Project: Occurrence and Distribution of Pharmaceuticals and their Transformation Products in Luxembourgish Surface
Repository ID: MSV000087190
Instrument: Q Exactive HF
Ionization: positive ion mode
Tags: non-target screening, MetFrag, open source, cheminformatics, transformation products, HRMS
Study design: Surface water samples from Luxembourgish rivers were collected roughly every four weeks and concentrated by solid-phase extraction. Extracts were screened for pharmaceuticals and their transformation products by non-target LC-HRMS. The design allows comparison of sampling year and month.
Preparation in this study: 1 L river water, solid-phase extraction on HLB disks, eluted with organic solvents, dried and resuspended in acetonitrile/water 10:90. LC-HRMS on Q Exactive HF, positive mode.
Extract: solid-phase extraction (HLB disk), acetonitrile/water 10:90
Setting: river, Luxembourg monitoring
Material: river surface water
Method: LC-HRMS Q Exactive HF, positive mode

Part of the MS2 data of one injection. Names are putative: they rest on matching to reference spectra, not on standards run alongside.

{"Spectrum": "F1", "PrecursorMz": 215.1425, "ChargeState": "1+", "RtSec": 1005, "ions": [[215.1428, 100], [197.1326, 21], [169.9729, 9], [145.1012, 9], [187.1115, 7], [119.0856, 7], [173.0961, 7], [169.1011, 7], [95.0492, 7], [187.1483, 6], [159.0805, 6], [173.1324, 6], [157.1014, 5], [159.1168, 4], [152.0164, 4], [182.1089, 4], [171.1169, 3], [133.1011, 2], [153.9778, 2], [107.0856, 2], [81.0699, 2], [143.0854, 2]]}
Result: Ion formula C15H19O+; adduct and structure open.
Fragment ions: 81.0699 = C6H9+; 95.0492 = C6H7O+; 107.0856 = C8H11+; 119.0856 = C9H11+ (C6H8O lost); 133.1011 = C10H13+ (C5H6O lost); 143.0854 = C11H11+ (C4H8O lost); 145.1012 = C11H13+ (C4H6O lost); 157.1014 = C12H13+ (C3H6O lost); 159.0805 = C11H11O+ (C4H8 lost); 159.1168 = C12H15+ (C3H4O lost); 169.1011 = C13H13+ (C2H6O lost); 171.1169 = C13H15+ (C2H4O lost); 173.0961 = C12H13O+ (C3H6 lost); 173.1324 = C13H17+ (C2H2O lost); 182.1089 = C14H14+•; 187.1115 = C13H15O+ (C2H4 lost); 187.1483 = C14H19+ (CO lost); 197.1326 = C15H17+ (H2O lost); 215.1428 = C15H19O+ precursor

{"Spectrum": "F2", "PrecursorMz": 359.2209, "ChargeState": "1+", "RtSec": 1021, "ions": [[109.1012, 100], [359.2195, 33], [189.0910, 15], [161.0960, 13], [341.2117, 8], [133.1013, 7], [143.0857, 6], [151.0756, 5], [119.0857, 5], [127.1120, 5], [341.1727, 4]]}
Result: Ion formula C22H31O4+; adduct and structure open.
Fragment ions: 109.1012 = C8H13+; 119.0857 = C9H11+; 127.1120 = C8H15O+; 133.1013 = C10H13+; 143.0857 = C11H11+; 151.0756 = C9H11O2+; 161.0960 = C11H13O+; 189.0910 = C12H13O2+; 341.2117 = C22H29O3+ (H2O lost); 359.2195 = C22H31O4+ precursor

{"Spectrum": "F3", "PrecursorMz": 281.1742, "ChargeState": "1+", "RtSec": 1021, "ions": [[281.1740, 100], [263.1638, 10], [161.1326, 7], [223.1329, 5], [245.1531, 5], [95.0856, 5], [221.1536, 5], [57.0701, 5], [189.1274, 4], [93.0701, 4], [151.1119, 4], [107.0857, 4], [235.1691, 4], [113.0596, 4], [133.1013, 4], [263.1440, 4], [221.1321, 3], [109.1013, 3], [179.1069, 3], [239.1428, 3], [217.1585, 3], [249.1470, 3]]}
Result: Ion formula C16H25O4+; adduct and structure open.
Fragment ions: 57.0701 = C4H9+; 93.0701 = C7H9+; 95.0856 = C7H11+; 107.0857 = C8H11+; 109.1013 = C8H13+; 113.0596 = C6H9O2+; 133.1013 = C10H13+; 151.1119 = C10H15O+; 161.1326 = C12H17+; 179.1069 = C11H15O2+; 189.1274 = C13H17O+ (C3H8O3 lost); 217.1585 = C15H21O+ (CH2O2 + H2O lost); 221.1536 = C14H21O2+ (C2H4O2 lost); 223.1329 = C13H19O3+ (C3H6O lost); 235.1691 = C15H23O2+ (CH2O2 lost); 245.1531 = C16H21O2+ (2 H2O lost); 263.1638 = C16H23O3+ (H2O lost); 281.1740 = C16H25O4+ precursor

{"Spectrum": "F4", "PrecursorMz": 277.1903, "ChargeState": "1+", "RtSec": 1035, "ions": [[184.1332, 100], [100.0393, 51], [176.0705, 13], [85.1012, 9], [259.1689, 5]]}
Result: C16H25N2O2+; most likely C16H24N2O2 as [M+H]+. No structure assigned.
Fragment ions: 85.1012 = C6H13+; 100.0393 = C4H6NO2+; 176.0705 = C10H10NO2+; 184.1332 = C10H18NO2+ (C6H7N lost)
Ranked candidates for C16H24N2O2 [M+H]+: N-hexyl-N'-phenylbutanediamide, CCCCCCNC(=O)CCC(=O)Nc1ccccc1 0.33; other 0.67

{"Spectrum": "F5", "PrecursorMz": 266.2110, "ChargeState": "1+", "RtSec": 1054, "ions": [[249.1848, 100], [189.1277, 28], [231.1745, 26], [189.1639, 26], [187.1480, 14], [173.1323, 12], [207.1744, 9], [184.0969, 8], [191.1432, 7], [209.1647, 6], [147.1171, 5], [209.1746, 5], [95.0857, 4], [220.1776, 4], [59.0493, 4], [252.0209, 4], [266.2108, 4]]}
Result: Ion formula C16H28NO2+; adduct and structure open.
Fragment ions: 59.0493 = C3H7O+; 95.0857 = C7H11+; 147.1171 = C11H15+; 173.1323 = C13H17+ (C3H11NO2 lost); 187.1480 = C14H19+ (C2H9NO2 lost); 189.1277 = C13H17O+ (C3H11NO lost); 189.1639 = C14H21+ (C2H7NO2 lost); 191.1432 = C13H19O+ (C3H9NO lost); 207.1744 = C14H23O+ (C2H5NO lost); 231.1745 = C16H23O+ (H2O + NH3 lost); 249.1848 = C16H25O2+ (NH3 lost); 266.2108 = C16H28NO2+ precursor

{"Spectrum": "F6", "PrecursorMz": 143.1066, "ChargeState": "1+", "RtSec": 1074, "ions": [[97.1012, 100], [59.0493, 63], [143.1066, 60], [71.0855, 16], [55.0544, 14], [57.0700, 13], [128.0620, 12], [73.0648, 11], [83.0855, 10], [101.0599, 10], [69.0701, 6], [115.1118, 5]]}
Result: C8H15O2+; most likely C8H14O2 as [M+H]+. No structure assigned.
Fragment ions: 55.0544 = C4H7+ (C4H8O2 lost); 57.0700 = C4H9+ (C4H6O2 lost); 59.0493 = C3H7O+ (C5H8O lost); 69.0701 = C5H9+ (C3H6O2 lost); 71.0855 = C5H11+ (C3H4O2 lost); 73.0648 = C4H9O+ (C4H6O lost); 83.0855 = C6H11+ (C2H4O2 lost); 97.1012 = C7H13+ (CH2O2 lost); 101.0599 = C5H9O2+ (C3H6 lost); 115.1118 = C7H15O+ (CO lost); 143.1066 = C8H15O2+ precursor

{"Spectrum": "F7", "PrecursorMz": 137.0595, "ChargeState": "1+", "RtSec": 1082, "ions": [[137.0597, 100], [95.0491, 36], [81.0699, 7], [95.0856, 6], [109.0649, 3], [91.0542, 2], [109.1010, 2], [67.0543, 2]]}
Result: Ion formula C8H9O2+; adduct and structure open.
Fragment ions: 67.0543 = C5H7+ (C3H2O2 lost); 81.0699 = C6H9+ (C2O2 lost); 91.0542 = C7H7+ (CH2O2 lost); 95.0491 = C6H7O+ (C2H2O lost); 109.0649 = C7H9O+ (CO lost); 137.0597 = C8H9O2+ precursor

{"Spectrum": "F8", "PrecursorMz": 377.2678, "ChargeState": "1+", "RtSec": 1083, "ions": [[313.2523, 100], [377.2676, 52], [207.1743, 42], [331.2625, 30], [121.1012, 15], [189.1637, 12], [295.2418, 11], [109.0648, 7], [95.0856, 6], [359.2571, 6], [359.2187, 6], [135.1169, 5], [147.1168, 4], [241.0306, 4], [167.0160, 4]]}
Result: Ion formula C23H37O4+; adduct and structure open.
Fragment ions: 95.0856 = C7H11+; 109.0648 = C7H9O+; 121.1012 = C9H13+; 135.1169 = C10H15+; 147.1168 = C11H15+; 189.1637 = C14H21+; 207.1743 = C14H23O+; 295.2418 = C22H31+ (CH6O4 lost); 313.2523 = C22H33O+ (CH2O2 + H2O lost); 331.2625 = C22H35O2+ (CH2O2 lost); 359.2571 = C23H35O3+ (H2O lost); 377.2676 = C23H37O4+ precursor

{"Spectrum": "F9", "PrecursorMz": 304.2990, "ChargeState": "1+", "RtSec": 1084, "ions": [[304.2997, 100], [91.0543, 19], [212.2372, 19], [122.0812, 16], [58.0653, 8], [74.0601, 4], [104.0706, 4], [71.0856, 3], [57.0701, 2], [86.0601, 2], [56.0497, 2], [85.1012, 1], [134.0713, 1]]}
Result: Ion formula C21H38N+; adduct and structure open.
Fragment ions: 56.0497 = C3H6N+; 57.0701 = C4H9+; 58.0653 = C3H8N+; 71.0856 = C5H11+; 85.1012 = C6H13+; 91.0543 = C7H7+; 212.2372 = C14H30N+ (C7H8 lost); 304.2997 = C21H38N+ precursor

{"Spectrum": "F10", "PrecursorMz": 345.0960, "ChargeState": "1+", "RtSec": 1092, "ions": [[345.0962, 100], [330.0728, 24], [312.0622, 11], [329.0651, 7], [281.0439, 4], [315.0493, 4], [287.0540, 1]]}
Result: Level 2: santin | C18H16O7 | [M+H]+ | COc1ccc(-c2oc3cc(O)c(OC)c(O)c3c(=O)c2OC)cc1.
Fragment ions: 281.0439 = C16H9O5+ (C2H8O2 lost); 287.0540 = C15H11O6+ (C3H6O lost); 312.0622 = C17H12O6+•; 315.0493 = C16H11O7+ (C2H6 lost); 329.0651 = C17H13O7+ (CH4 lost); 330.0728 = C17H14O7+•; 345.0962 = C18H17O7+ precursor

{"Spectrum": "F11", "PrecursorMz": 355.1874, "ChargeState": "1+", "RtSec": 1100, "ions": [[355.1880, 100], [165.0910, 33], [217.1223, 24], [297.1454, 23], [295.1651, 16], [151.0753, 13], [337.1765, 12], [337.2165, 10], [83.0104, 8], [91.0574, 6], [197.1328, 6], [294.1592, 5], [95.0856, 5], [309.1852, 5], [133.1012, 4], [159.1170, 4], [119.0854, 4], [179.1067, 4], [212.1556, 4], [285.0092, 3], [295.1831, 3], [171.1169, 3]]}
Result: Ion formula C20H28NaO4+; adduct and structure open. This ion alone may not settle the call.
Fragment ions: 83.0104 = C2H4NaO2+; 95.0856 = C7H11+; 119.0854 = C9H11+; 133.1012 = C10H13+; 151.0753 = C9H11O2+; 159.1170 = C12H15+; 165.0910 = C10H13O2+; 171.1169 = C13H15+; 179.1067 = C11H15O2+; 197.1328 = C15H17+; 212.1556 = C16H20+•; 217.1223 = C14H17O2+; 294.1592 = C18H23NaO2+•; 297.1454 = C17H22NaO3+ (C3H6O lost); 337.1765 = C20H26NaO3+ (H2O lost); 355.1880 = C20H28NaO4+ precursor

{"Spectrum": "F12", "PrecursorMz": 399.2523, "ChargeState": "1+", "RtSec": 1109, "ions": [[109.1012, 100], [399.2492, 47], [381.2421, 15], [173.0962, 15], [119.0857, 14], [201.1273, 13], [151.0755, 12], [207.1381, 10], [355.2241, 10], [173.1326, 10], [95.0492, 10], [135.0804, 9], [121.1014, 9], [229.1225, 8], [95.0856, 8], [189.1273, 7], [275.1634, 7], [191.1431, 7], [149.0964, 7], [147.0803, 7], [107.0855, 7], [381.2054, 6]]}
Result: Ion formula C25H35O4+; adduct and structure open.
Fragment ions: 95.0492 = C6H7O+; 95.0856 = C7H11+; 107.0855 = C8H11+; 109.1012 = C8H13+; 119.0857 = C9H11+; 121.1014 = C9H13+; 135.0804 = C9H11O+; 147.0803 = C10H11O+; 149.0964 = C10H13O+; 151.0755 = C9H11O2+; 173.0962 = C12H13O+; 173.1326 = C13H17+; 189.1273 = C13H17O+; 191.1431 = C13H19O+; 201.1273 = C14H17O+; 207.1381 = C13H19O2+; 229.1225 = C15H17O2+; 275.1634 = C17H23O3+; 381.2421 = C25H33O3+ (H2O lost); 399.2492 = C25H35O4+ precursor

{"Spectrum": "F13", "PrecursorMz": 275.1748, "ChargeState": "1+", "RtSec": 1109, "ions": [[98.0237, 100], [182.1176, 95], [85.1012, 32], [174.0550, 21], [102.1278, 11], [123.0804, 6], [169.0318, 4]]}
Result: C16H23N2O2+; most likely C16H22N2O2 as [M+H]+. No structure assigned.
Fragment ions: 85.1012 = C6H13+; 98.0237 = C4H4NO2+; 102.1278 = C6H16N+; 123.0804 = C8H11O+; 174.0550 = C10H8NO2+; 182.1176 = C10H16NO2+ (C6H7N lost)

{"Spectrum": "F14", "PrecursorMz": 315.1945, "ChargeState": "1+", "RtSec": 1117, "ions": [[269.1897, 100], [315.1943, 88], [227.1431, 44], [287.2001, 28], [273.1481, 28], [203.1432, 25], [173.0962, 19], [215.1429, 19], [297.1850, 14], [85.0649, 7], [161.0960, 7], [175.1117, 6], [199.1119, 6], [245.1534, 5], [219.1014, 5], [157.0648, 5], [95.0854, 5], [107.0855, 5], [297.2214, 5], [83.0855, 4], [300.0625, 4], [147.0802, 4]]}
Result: Ion formula C20H27O3+; adduct and structure open.
Fragment ions: 83.0855 = C6H11+; 85.0649 = C5H9O+; 95.0854 = C7H11+; 107.0855 = C8H11+; 147.0802 = C10H11O+; 157.0648 = C11H9O+; 161.0960 = C11H13O+; 173.0962 = C12H13O+; 175.1117 = C12H15O+; 199.1119 = C14H15O+; 203.1432 = C14H19O+; 215.1429 = C15H19O+; 219.1014 = C13H15O3+ (C7H12 lost); 227.1431 = C16H19O+ (C4H8O2 lost); 245.1534 = C16H21O2+ (C4H6O lost); 269.1897 = C19H25O+ (CH2O2 lost); 273.1481 = C17H21O3+ (C3H6 lost); 287.2001 = C19H27O2+ (CO lost); 297.1850 = C20H25O2+ (H2O lost); 315.1943 = C20H27O3+ precursor

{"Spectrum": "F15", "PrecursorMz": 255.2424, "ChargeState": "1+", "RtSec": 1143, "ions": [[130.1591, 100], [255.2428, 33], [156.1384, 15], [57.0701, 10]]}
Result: C15H31N2O+; most likely C15H30N2O as [M+H]+. No structure assigned.
Fragment ions: 57.0701 = C4H9+; 130.1591 = C8H20N+; 156.1384 = C9H18NO+ (C6H13N lost); 255.2428 = C15H31N2O+ precursor
Ranked candidates for C15H30N2O [M+H]+: 1,1-dibutyl-3-cyclohexylurea, CCCCN(CCCC)C(=O)NC1CCCCC1 0.32; 3-cyclohexyl-1,1-bis(2-methylpropyl)urea, CC(C)CN(CC(C)C)C(=O)NC1CCCCC1 0.17; other 0.51

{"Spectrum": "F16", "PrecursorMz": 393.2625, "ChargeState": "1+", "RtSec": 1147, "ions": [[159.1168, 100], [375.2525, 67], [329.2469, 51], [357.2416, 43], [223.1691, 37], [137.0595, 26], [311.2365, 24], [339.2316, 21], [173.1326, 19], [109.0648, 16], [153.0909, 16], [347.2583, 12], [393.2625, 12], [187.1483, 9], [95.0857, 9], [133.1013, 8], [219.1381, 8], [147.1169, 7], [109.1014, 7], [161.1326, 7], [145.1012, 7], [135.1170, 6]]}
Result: Ion formula C23H37O5+; adduct and structure open.
Fragment ions: 95.0857 = C7H11+; 109.0648 = C7H9O+; 109.1014 = C8H13+; 133.1013 = C10H13+; 135.1170 = C10H15+; 137.0595 = C8H9O2+; 145.1012 = C11H13+; 147.1169 = C11H15+; 153.0909 = C9H13O2+; 159.1168 = C12H15+; 161.1326 = C12H17+; 173.1326 = C13H17+; 187.1483 = C14H19+; 219.1381 = C14H19O2+; 223.1691 = C14H23O2+; 311.2365 = C22H31O+ (CH6O4 lost); 329.2469 = C22H33O2+ (CH2O2 + H2O lost); 339.2316 = C23H31O2+ (3 H2O lost); 347.2583 = C22H35O3+ (CH2O2 lost); 357.2416 = C23H33O3+ (2 H2O lost); 375.2525 = C23H35O4+ (H2O lost); 393.2625 = C23H37O5+ precursor

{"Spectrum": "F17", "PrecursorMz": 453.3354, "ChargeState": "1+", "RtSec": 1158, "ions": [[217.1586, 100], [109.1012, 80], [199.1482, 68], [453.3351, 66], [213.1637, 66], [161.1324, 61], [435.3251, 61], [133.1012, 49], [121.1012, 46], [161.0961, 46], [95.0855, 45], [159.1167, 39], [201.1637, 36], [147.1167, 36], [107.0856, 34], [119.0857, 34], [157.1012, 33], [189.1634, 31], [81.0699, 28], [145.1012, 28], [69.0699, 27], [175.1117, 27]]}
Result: Ion formula C30H45O3+; adduct and structure open.
Fragment ions: 69.0699 = C5H9+; 81.0699 = C6H9+; 95.0855 = C7H11+; 107.0856 = C8H11+; 109.1012 = C8H13+; 119.0857 = C9H11+; 121.1012 = C9H13+; 133.1012 = C10H13+; 145.1012 = C11H13+; 147.1167 = C11H15+; 157.1012 = C12H13+; 159.1167 = C12H15+; 161.0961 = C11H13O+; 161.1324 = C12H17+; 175.1117 = C12H15O+; 189.1634 = C14H21+; 199.1482 = C15H19+; 201.1637 = C15H21+; 213.1637 = C16H21+; 217.1586 = C15H21O+; 435.3251 = C30H43O2+ (H2O lost); 453.3351 = C30H45O3+ precursor

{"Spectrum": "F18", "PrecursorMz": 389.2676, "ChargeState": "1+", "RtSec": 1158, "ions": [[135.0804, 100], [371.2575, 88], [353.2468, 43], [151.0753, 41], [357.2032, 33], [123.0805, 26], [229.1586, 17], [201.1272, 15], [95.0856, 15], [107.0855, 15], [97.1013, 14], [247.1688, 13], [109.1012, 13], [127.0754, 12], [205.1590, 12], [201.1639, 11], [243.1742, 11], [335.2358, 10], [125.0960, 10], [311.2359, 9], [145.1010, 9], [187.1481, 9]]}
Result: Ion formula C24H37O4+; adduct and structure open.
Fragment ions: 95.0856 = C7H11+; 97.1013 = C7H13+; 107.0855 = C8H11+; 109.1012 = C8H13+; 123.0805 = C8H11O+; 125.0960 = C8H13O+; 127.0754 = C7H11O2+; 135.0804 = C9H11O+; 145.1010 = C11H13+; 151.0753 = C9H11O2+; 187.1481 = C14H19+; 201.1272 = C14H17O+; 201.1639 = C15H21+; 205.1590 = C14H21O+; 229.1586 = C16H21O+; 243.1742 = C17H23O+; 247.1688 = C16H23O2+; 311.2359 = C22H31O+ (C2H6O3 lost); 335.2358 = C24H31O+ (3 H2O lost); 353.2468 = C24H33O2+ (2 H2O lost); 371.2575 = C24H35O3+ (H2O lost)

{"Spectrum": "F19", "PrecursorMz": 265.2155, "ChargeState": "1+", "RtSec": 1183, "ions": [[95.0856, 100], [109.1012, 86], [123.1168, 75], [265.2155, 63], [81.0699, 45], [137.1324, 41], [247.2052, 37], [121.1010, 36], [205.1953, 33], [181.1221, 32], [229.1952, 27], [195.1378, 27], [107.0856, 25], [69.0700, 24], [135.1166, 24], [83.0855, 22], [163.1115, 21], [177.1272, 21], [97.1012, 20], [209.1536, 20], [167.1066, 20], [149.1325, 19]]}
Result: Ion formula C17H29O2+; adduct and structure open.
Fragment ions: 69.0700 = C5H9+; 81.0699 = C6H9+; 83.0855 = C6H11+; 95.0856 = C7H11+; 97.1012 = C7H13+; 107.0856 = C8H11+; 109.1012 = C8H13+; 121.1010 = C9H13+; 123.1168 = C9H15+; 135.1166 = C10H15+; 137.1324 = C10H17+; 149.1325 = C11H17+; 163.1115 = C11H15O+; 167.1066 = C10H15O2+ (C7H14 lost); 177.1272 = C12H17O+ (C5H12O lost); 181.1221 = C11H17O2+ (C6H12 lost); 195.1378 = C12H19O2+ (C5H10 lost); 205.1953 = C15H25+ (C2H4O2 lost); 209.1536 = C13H21O2+ (C4H8 lost); 229.1952 = C17H25+ (2 H2O lost); 247.2052 = C17H27O+ (H2O lost); 265.2155 = C17H29O2+ precursor

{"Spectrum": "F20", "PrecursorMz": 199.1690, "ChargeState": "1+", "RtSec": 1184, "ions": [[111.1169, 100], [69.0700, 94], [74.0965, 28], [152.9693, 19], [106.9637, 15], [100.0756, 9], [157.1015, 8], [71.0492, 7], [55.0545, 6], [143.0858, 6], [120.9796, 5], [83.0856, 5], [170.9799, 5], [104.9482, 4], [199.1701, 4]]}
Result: C12H23O2+; most likely C12H22O2 as [M+H]+. No structure assigned.
Fragment ions: 55.0545 = C4H7+; 69.0700 = C5H9+; 71.0492 = C4H7O+; 83.0856 = C6H11+; 111.1169 = C8H15+ (C4H8O2 lost); 199.1701 = C12H23O2+ precursor
